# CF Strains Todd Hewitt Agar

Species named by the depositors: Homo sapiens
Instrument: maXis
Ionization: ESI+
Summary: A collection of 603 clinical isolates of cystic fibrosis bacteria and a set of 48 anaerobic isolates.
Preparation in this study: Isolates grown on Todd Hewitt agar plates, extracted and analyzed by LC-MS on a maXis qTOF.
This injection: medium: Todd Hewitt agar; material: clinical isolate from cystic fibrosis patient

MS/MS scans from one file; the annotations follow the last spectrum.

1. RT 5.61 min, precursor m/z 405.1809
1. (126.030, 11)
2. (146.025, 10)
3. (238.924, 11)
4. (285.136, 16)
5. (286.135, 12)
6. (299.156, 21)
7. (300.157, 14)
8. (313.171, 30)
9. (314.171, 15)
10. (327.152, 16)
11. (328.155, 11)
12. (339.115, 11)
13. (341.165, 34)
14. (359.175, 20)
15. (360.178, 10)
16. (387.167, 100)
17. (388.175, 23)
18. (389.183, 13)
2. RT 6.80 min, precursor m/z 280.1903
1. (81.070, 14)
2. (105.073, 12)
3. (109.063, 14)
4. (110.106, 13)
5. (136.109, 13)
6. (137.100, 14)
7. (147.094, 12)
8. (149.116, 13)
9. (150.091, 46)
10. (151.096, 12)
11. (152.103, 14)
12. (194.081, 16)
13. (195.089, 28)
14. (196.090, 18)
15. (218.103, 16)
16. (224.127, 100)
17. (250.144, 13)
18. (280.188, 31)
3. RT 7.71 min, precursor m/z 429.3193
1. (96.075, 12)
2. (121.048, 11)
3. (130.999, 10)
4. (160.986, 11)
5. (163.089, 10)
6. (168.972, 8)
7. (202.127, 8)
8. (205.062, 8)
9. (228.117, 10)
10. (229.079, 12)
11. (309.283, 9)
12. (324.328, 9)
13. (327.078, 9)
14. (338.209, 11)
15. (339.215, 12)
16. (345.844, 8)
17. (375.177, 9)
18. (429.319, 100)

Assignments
1 (405.1809): Level 4: C21H25FN2O5 | [M+H]+.
Peaks:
- 146.025 = C5H5FNO3+
- 285.136 = C20H17N2+
- 299.156 = C18H20FN2O+
- 313.171 = C19H22FN2O+ (loss of C2H4O4)
- 327.152 = C19H20FN2O2+ (loss of C2H6O3)
- 339.115 = C19H16FN2O3+ (loss of C2H10O2)
- 341.165 = C20H22FN2O2+ (loss of CH2O2 + H2O)
- 359.175 = C20H24FN2O3+ (loss of CH2O2)
- 360.178 = C20H26NO5+ (loss of CFN)
- 387.167 = C21H24FN2O4+ (loss of H2O)
2 (280.1903): Composition C16H26NO3+; not identified further.
Peaks:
- 81.070 = C6H9+
- 149.116 = C7H17O3+
- 150.091 = C9H12NO+
- 194.081 = C10H12NO3+ (loss of C6H14)
- 224.127 = C12H18NO3+ (loss of C4H8)
- 250.144 = C14H20NO3+ (loss of C2H6)
- 280.188 = C16H26NO3+ precursor
3 (429.3193): Unknown.
